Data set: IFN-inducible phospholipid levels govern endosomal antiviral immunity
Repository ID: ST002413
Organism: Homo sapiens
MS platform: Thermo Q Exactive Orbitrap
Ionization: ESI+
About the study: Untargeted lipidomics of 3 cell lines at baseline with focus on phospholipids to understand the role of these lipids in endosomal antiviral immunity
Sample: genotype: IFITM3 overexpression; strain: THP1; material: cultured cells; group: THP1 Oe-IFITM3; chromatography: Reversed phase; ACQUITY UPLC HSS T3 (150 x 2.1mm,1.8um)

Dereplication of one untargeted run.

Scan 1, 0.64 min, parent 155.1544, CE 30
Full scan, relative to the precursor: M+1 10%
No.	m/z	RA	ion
1	55.0550	1	C4H7+
2	56.0504	2	C3H6N+ loss of C6H13N
3	57.0707	3	C4H9+ loss of C5H10N2
4	58.0660	26	C3H8N+ loss of C6H11N
5	69.0707	1
6	70.0659	7	C4H8N+ loss of C5H11N
7	71.0863	27	C5H11+ loss of C4H8N2
8	72.0452	1
9	72.0815	13	C4H10N+ loss of C5H9N
10	72.0896	2
11	73.0767	2	C3H9N2+ loss of C6H10
12	73.0848	1
13	81.0708	1
14	82.0658	2	C5H8N+ loss of C4H11N
15	83.0611	1
16	84.0814	4	C5H10N+ loss of C4H9N
17	85.0766	1
18	86.0970	13	C5H12N+ loss of C4H7N
19	87.1005	1
20	96.0813	15	C6H10N+ loss of C3H9N
21	97.0655	1
22	98.0968	6	C6H12N+ loss of C3H7N
23	98.9757	4
24	109.1016	1	C8H13+ loss of CH6N2
25	113.1073	1	C6H13N2+ loss of C3H6
26	114.0915	3
27	116.1069	1
28	116.9719	1
29	116.9861	1
30	124.0996	1
31	127.1118	1
32	134.9967	1
33	138.1276	5	C9H16N+ loss of NH3
34	139.1315	1
35	153.1386	21
36	155.1541	100	C9H19N2+ (precursor)
Which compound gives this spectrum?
Composition C9H19N2+; not identified further.

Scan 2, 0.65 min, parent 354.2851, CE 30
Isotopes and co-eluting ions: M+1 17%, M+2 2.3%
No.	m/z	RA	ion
1	59.0500	23	C3H7O+
2	62.0222	3
3	81.0047	4
4	87.0448	8	C4H7O2+
5	101.0966	4	C6H13O+
6	103.0758	100	C5H11O2+
7	104.0792	5
8	119.0709	4	C5H11O3+
9	128.9534	4
10	182.1736	4
What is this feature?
Ion C17H40NO6+, likely [M+NH4]+ of C17H36O6; structure open. Class: Organooxygen compounds.
Structure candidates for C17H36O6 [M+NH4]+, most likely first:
  CCCCOCCOCCOCOCCOCCOCCCC, p=40%
  none of these, p=60%

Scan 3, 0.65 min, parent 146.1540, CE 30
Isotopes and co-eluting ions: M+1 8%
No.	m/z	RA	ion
1	58.0661	22	C3H8N+ loss of C5H12O
2	60.0452	3	C2H6NO+ loss of C6H14
3	60.0816	12	C3H10N+ loss of C5H10O
4	61.0293	13
5	61.0851	2
6	62.0609	9	C2H8NO+ loss of C6H12
7	72.0815	6	C4H10N+ loss of C4H10O
8	84.0447	3
9	84.0815	3	C5H10N+ loss of C3H10O
10	86.0606	9
11	86.0971	56	C5H12N+ loss of C3H8O
12	87.0810	4	C5H11O+ loss of C3H9N
13	88.0761	3	C4H10NO+ loss of C4H10
14	88.1127	9	C5H14N+ loss of C3H6O
15	90.0918	4	C4H12NO+ loss of C4H8
16	100.1125	23	C6H14N+ loss of C2H6O
17	102.0918	9	C5H12NO+ loss of C3H8
18	102.1282	57	C6H16N+ loss of C2H4O
19	103.0870	5
20	103.1315	9
21	104.1074	63	C5H14NO+ loss of C3H6
22	105.1112	3
23	110.0978	3
24	112.1128	3	C7H14N+ loss of CH6O
25	120.9648	3
26	126.0909	3
27	128.1066	8
28	130.1228	3	C7H16NO+ loss of CH4
29	146.1539	100	C8H20NO+ (precursor)
What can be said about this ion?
Composition C8H20NO+; not identified further. Class: Organonitrogen compounds.

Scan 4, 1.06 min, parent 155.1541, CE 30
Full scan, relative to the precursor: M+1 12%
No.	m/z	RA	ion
1	55.0550	1	C4H7+
2	56.0504	1
3	57.0707	2	C4H9+ loss of C5H10N2
4	58.0660	24	C3H8N+ loss of C6H11N
5	69.0706	1
6	70.0658	4	C4H8N+ loss of C5H11N
7	71.0863	30	C5H11+ loss of C4H8N2
8	72.0450	1
9	72.0815	9	C4H10N+ loss of C5H9N
10	72.0896	2
11	74.0971	1	C4H12N+ loss of C5H7N
12	82.0658	1
13	84.0815	3	C5H10N+ loss of C4H9N
14	86.0970	10	C5H12N+ loss of C4H7N
15	92.0749	1
16	92.0808	1
17	96.0813	6	C6H10N+ loss of C3H9N
18	96.9228	1
19	98.0968	4	C6H12N+ loss of C3H7N
20	109.1019	1
21	110.0716	2
22	111.0658	1
23	113.1073	1
24	116.0711	1
25	127.1121	1
26	130.0628	1
27	136.0480	21
28	138.1277	3	C9H16N+ loss of NH3
29	153.1022	1
30	153.1386	3
31	155.1541	100	C9H19N2+ (precursor)
Annotation?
Composition C9H19N2+; not identified further.

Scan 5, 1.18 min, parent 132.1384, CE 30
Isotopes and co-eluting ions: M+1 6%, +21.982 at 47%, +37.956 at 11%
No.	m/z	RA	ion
1	58.0660	6	C3H8N+ loss of C4H10O
2	70.0660	3
3	72.0815	33	C4H10N+ loss of C3H8O
4	84.0451	3
5	86.0970	98	C5H12N+ loss of C2H6O
6	87.1003	6
7	88.1127	4	C5H14N+ loss of C2H4O
8	90.0555	3
9	90.0919	51	C4H12NO+ loss of C3H6
10	91.0952	2
11	100.1126	6	C6H14N+ loss of CH4O
12	114.1279	3
13	115.1359	5
14	130.1591	5
15	132.1383	100	C7H18NO+ (precursor)
Identity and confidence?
Composition C7H18NO+; not identified further. Class: Organonitrogen compounds.

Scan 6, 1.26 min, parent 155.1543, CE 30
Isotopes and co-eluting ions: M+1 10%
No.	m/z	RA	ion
1	55.0551	1	C4H7+
2	56.0503	1	C3H6N+ loss of C6H13N
3	57.0707	2	C4H9+ loss of C5H10N2
4	58.0660	25	C3H8N+ loss of C6H11N
5	69.0705	1
6	70.0660	5	C4H8N+ loss of C5H11N
7	71.0863	31	C5H11+ loss of C4H8N2
8	72.0815	12	C4H10N+ loss of C5H9N
9	72.0896	2
10	73.0769	1
11	74.0972	1
12	82.0657	2	C5H8N+ loss of C4H11N
13	84.0813	3	C5H10N+ loss of C4H9N
14	85.0766	1
15	86.0970	10	C5H12N+ loss of C4H7N
16	96.0813	10	C6H10N+ loss of C3H9N
17	97.0847	1
18	98.0969	4	C6H12N+ loss of C3H7N
19	98.9759	1
20	100.1127	1
21	109.1013	1
22	110.0716	6
23	111.0657	3
24	112.0525	1
25	112.0740	2
26	113.1077	1
27	114.0916	2
28	116.9861	1
29	124.0994	1
30	125.0812	1
31	127.1117	1
32	130.0629	2
33	138.1276	4	C9H16N+ loss of NH3
34	153.1025	1
35	153.1385	14
36	155.1542	100	C9H19N2+ (precursor)
Annotation?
Composition C9H19N2+; not identified further.

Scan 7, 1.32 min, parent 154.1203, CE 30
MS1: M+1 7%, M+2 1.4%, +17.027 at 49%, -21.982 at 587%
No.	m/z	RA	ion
1	55.0551	5	C4H7+ loss of C3H10NNaO
2	56.0503	5	C3H6N+ loss of C4H11NaO
3	57.0708	9	C4H9+ loss of C3H8NNaO
4	58.0660	84	C3H8N+ loss of C4H9NaO
5	67.0548	2
6	69.0706	3
7	70.0659	16	C4H8N+ loss of C3H9NaO
8	71.0863	100	C5H11+ loss of C2H6NNaO
9	72.0815	38	C4H10N+ loss of C3H7NaO
10	72.0896	6
11	73.0768	4
12	82.0657	5
13	83.0610	3
14	83.0862	3
15	84.0815	9	C5H10N+ loss of C2H7NaO
16	85.0766	3
17	86.0970	35	C5H12N+ loss of C2H5NaO
18	93.0704	2
19	95.0608	2
20	96.0813	31
21	98.0969	17	C6H12N+ loss of CH5NaO
22	100.1126	2
23	109.1016	4
24	110.0716	12
25	111.0658	8
26	112.0739	5	C4H11NNaO+ loss of C3H6
27	113.1078	3
28	114.0917	9
29	125.0814	4
30	127.1119	3
31	130.0634	2
32	138.1275	13
33	154.1217	8	C7H17NNaO+ (precursor)
Annotation?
Composition C7H17NNaO+; not identified further. Class: Organonitrogen compounds. Another ion of the same compound would help confirm this.

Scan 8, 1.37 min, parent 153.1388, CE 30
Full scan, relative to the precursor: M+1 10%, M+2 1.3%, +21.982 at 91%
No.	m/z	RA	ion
1	55.0551	3
2	56.0503	4	C3H6N+ loss of C6H11N
3	57.0707	7	C4H9+ loss of C5H8N2
4	58.0660	79	C3H8N+ loss of C6H9N
5	70.0659	7	C4H8N+ loss of C5H9N
6	71.0610	3
7	71.0863	100	C5H11+ loss of C4H6N2
8	72.0815	34	C4H10N+ loss of C5H7N
9	73.0767	5	C3H9N2+ loss of C6H8
10	82.0658	3
11	84.0815	8	C5H10N+ loss of C4H7N
12	85.0767	3
13	86.0970	31	C5H12N+ loss of C4H5N
14	96.0813	11	C6H10N+ loss of C3H7N
15	98.0969	12	C6H12N+ loss of C3H5N
16	110.0717	5
17	111.0659	5
18	112.0738	2
19	113.1078	5	C6H13N2+ loss of C3H4
20	114.0918	8
21	124.0996	2
22	138.1276	14
23	153.1386	67	C9H17N2+ (precursor)
Which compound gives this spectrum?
Composition C9H17N2+; not identified further.

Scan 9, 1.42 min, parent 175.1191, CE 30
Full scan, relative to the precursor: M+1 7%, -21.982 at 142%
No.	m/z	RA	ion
1	60.0565	63
2	65.9399	6
3	70.0659	76	C4H8N+
4	71.0690	6
5	72.0815	12	C4H10N+
6	93.0373	9
7	98.9757	20
8	112.0870	8	C5H10N3+ loss of CH5NO2
9	114.0919	13
10	114.9828	16
11	116.0709	79	C5H10NO2+ loss of CH5N3
12	116.9726	12
13	116.9861	16
14	117.0747	9
15	118.0865	19	C5H12NO2+ loss of CH3N3
16	119.0491	11
17	130.0974	18	C5H12N3O+ loss of CH3NO
18	132.1019	6
19	132.1386	17
20	133.0680	7
21	133.1001	6
22	135.0839	9
23	153.9670	17
24	158.0919	16
25	158.9724	7
26	173.0784	8
27	173.1304	7
28	175.1189	100	C6H15N4O2+ (precursor)
What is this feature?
Ion C6H15N4O2+, likely [M+H]+ of C6H14N4O2; structure open. Class: Carboxylic acids and derivatives.
Structure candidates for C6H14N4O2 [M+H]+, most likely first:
  Arginine, NC(N)=NCCCC(N)C(=O)O, p=46%
  none of these, p=54%

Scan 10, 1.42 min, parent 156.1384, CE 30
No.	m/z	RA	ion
1	55.0551	4	C4H7+
2	56.0504	5	C3H6N+
3	57.0707	8	C4H9+ loss of C5H9NO
4	58.0660	78	C3H8N+ loss of C6H10O
5	70.0659	15	C4H8N+ loss of C5H10O
6	71.0863	100	C5H11+ loss of C4H7NO
7	72.0815	32	C4H10N+ loss of C5H8O
8	72.0895	6
9	73.0767	4
10	73.0849	3
11	82.0658	3
12	83.0861	3
13	84.0814	8	C5H10N+ loss of C4H8O
14	85.0767	4
15	86.0971	34	C5H12N+ loss of C4H6O
16	96.0813	28	C6H10N+ loss of C3H8O
17	98.0971	14	C6H12N+ loss of C3H6O
18	98.9755	10
19	98.9846	15
20	100.1126	3
21	109.1014	3
22	110.0717	6
23	111.0656	3
24	113.1075	4
25	114.0915	7	C6H12NO+ loss of C3H6
26	116.1071	4	C6H14NO+ loss of C3H4
27	116.9724	3
28	116.9862	5
29	118.1226	4	C6H16NO+ loss of C3H2
30	127.1119	4
31	138.1276	11	C9H16N+ loss of H2O
32	153.1385	26
33	153.9668	3
34	154.1215	4
35	154.1418	6
36	156.1387	19	C9H18NO+ (precursor)
What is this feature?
Ion C9H18NO+, likely [M+H]+ of C9H17NO; structure open.

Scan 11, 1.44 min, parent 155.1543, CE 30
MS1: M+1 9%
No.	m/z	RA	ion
1	55.0550	1
2	56.0503	1	C3H6N+ loss of C6H13N
3	57.0708	3	C4H9+ loss of C5H10N2
4	58.0660	24	C3H8N+ loss of C6H11N
5	59.0694	1
6	70.0659	6	C4H8N+ loss of C5H11N
7	71.0863	30	C5H11+ loss of C4H8N2
8	72.0815	10	C4H10N+ loss of C5H9N
9	72.0894	2
10	73.0768	1
11	82.0658	2	C5H8N+ loss of C4H11N
12	83.0863	1
13	84.0814	3	C5H10N+ loss of C4H9N
14	85.0765	1
15	86.0970	10	C5H12N+ loss of C4H7N
16	87.1002	1
17	96.0813	9	C6H10N+ loss of C3H9N
18	97.0647	1
19	98.0969	4	C6H12N+ loss of C3H7N
20	98.9757	2
21	109.1011	1
22	110.0716	2
23	111.0658	1
24	112.0746	1
25	113.1075	1	C6H13N2+ loss of C3H6
26	114.0917	1
27	116.9864	1
28	124.0995	1
29	127.1119	1
30	138.1278	3	C9H16N+ loss of NH3
31	153.1385	17
32	155.1541	100	C9H19N2+ (precursor)
Identity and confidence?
Composition C9H19N2+; not identified further.

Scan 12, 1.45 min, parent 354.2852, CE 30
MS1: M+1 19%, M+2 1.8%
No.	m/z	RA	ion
1	59.0500	20	C3H7O+
2	74.0894	5
3	74.9895	5
4	87.0446	12	C4H7O2+
5	103.0757	100	C5H11O2+
6	104.0790	6
7	119.0711	4	C5H11O3+
8	128.9533	12
9	163.1322	5
10	203.2385	5
11	227.2600	5
12	248.1836	5
Annotation?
Ion C17H40NO6+, likely [M+NH4]+ of C17H36O6; structure open. Class: Organooxygen compounds.
Structure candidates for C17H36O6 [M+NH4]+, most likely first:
  CCCCOCCOCCOCOCCOCCOCCCC, p=40%
  none of these, p=60%

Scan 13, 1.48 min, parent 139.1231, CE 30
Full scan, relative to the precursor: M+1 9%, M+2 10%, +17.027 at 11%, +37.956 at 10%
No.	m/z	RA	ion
1	55.0551	3
2	56.0504	19	C3H6N+ loss of C5H9N
3	57.0708	7	C4H9+ loss of C4H6N2
4	58.0660	100	C3H8N+ loss of C5H7N
5	67.0550	4
6	70.0659	9	C4H8N+ loss of C4H7N
7	72.0815	39	C4H10N+ loss of C4H5N
8	82.0657	2
9	84.0814	26	C5H10N+ loss of C3H5N
10	86.0971	4	C5H12N+ loss of C3H3N
11	95.0860	2
12	97.0503	3
13	98.9758	4
14	98.9845	6
15	116.9722	6
16	117.9700	3
17	124.1121	4
18	136.0619	3
19	137.1074	2
20	139.1228	21	C8H15N2+ (precursor)
What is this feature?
Composition C8H15N2+; not identified further.

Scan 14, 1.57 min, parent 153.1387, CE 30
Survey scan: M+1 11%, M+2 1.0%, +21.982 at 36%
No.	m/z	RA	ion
1	55.0551	3
2	56.0503	5	C3H6N+ loss of C6H11N
3	57.0708	8	C4H9+ loss of C5H8N2
4	58.0660	78	C3H8N+ loss of C6H9N
5	70.0660	10	C4H8N+ loss of C5H9N
6	71.0863	100	C5H11+ loss of C4H6N2
7	72.0815	37	C4H10N+ loss of C5H7N
8	73.0768	2
9	82.0658	5	C5H8N+ loss of C4H9N
10	84.0814	8	C5H10N+ loss of C4H7N
11	85.0766	3
12	86.0970	35	C5H12N+ loss of C4H5N
13	93.0703	2
14	96.0812	11	C6H10N+ loss of C3H7N
15	98.0969	11	C6H12N+ loss of C3H5N
16	109.1011	2
17	110.0716	3
18	111.0657	3
19	113.1074	3
20	114.0917	5
21	138.1276	13
22	153.1385	78	C9H17N2+ (precursor)
What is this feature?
Composition C9H17N2+; not identified further.

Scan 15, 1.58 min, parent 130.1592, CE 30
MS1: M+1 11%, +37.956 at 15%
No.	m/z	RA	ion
1	56.0503	5
2	58.0660	32	C3H8N+ loss of C5H12
3	70.0659	8
4	72.0815	64	C4H10N+ loss of C4H10
5	73.0893	3
6	86.0970	100	C5H12N+ loss of C3H8
7	88.0764	4
8	88.1126	22	C5H14N+ loss of C3H6
9	90.0919	99
10	99.0807	3
11	100.1124	11	C6H14N+ loss of C2H6
12	114.1281	7	C7H16N+ loss of CH4
13	115.1359	10
14	127.1230	23
15	128.1071	3
16	128.1266	5
17	130.1591	11	C8H20N+ (precursor)
Which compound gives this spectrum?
Composition C8H20N+; not identified further. Class: Organonitrogen compounds.
Structure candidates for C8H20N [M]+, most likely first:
  diethyl-methyl-propylazanium, CCC[N+](C)(CC)CC, p=6%
  Tetraethylammonium, CC[N+](CC)(CC)CC, p=4%
  none of these, p=90%

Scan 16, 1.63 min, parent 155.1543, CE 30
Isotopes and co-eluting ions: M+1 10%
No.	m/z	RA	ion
1	55.0551	1	C4H7+
2	56.0504	2	C3H6N+ loss of C6H13N
3	57.0708	3	C4H9+ loss of C5H10N2
4	58.0660	23	C3H8N+ loss of C6H11N
5	59.0693	1
6	70.0659	6	C4H8N+ loss of C5H11N
7	71.0863	28	C5H11+ loss of C4H8N2
8	72.0451	1
9	72.0816	9	C4H10N+ loss of C5H9N
10	72.0897	1
11	73.0768	1	C3H9N2+ loss of C6H10
12	82.0657	1	C5H8N+ loss of C4H11N
13	83.0860	1
14	84.0814	2	C5H10N+ loss of C4H9N
15	85.0768	1
16	86.0971	10	C5H12N+ loss of C4H7N
17	96.0813	11	C6H10N+ loss of C3H9N
18	97.0845	1
19	98.0969	5	C6H12N+ loss of C3H7N
20	98.9758	1
21	98.9846	4
22	109.1013	1
23	110.0716	1
24	111.0660	1
25	113.1077	1	C6H13N2+ loss of C3H6
26	114.0915	1
27	116.9723	1
28	116.9864	1
29	124.0996	1
30	127.1114	1
31	138.1278	3	C9H16N+ loss of NH3
32	153.1024	1
33	153.1386	17
34	155.1542	100	C9H19N2+ (precursor)
Annotation?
Composition C9H19N2+; not identified further.

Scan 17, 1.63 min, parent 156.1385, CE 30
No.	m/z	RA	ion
1	55.0551	4
2	56.0503	4	C3H6N+
3	57.0708	6	C4H9+ loss of C5H9NO
4	58.0660	86	C3H8N+ loss of C6H10O
5	59.0693	3
6	70.0659	19	C4H8N+ loss of C5H10O
7	71.0863	100	C5H11+ loss of C4H7NO
8	72.0816	36	C4H10N+ loss of C5H8O
9	72.0896	5
10	73.0768	3
11	81.0706	3
12	82.0658	6	C5H8N+ loss of C4H10O
13	83.0862	3
14	84.0813	11	C5H10N+ loss of C4H8O
15	85.0766	4
16	86.0970	29	C5H12N+ loss of C4H6O
17	96.0813	40	C6H10N+ loss of C3H8O
18	97.0844	2
19	98.0969	15	C6H12N+ loss of C3H6O
20	98.9754	7
21	98.9847	50
22	109.1014	5	C8H13+ loss of CH5NO
23	110.0715	3
24	113.1075	3
25	114.0918	5	C6H12NO+ loss of C3H6
26	116.1075	3
27	116.9861	5
28	118.1228	3
29	127.0154	3
30	127.1118	3
31	138.1278	11	C9H16N+ loss of H2O
32	139.1313	2
33	153.1386	31
34	154.1225	3
35	154.1422	5
36	156.1387	22	C9H18NO+ (precursor)
What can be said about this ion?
Ion C9H18NO+, likely [M+H]+ of C9H17NO; structure open.

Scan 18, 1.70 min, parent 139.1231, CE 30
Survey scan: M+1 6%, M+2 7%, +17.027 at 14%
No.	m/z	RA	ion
1	55.0551	3
2	56.0504	19	C3H6N+ loss of C5H9N
3	57.0708	7	C4H9+ loss of C4H6N2
4	58.0660	100	C3H8N+ loss of C5H7N
5	70.0660	9	C4H8N+ loss of C4H7N
6	72.0815	39	C4H10N+ loss of C4H5N
7	84.0814	25	C5H10N+ loss of C3H5N
8	86.0969	4	C5H12N+ loss of C3H3N
9	98.9758	3
10	98.9847	9
11	116.9723	6
12	116.9862	2
13	117.9698	2
14	124.1124	4
15	136.0617	2
16	139.1229	19	C8H15N2+ (precursor)
What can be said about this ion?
Composition C8H15N2+; not identified further.
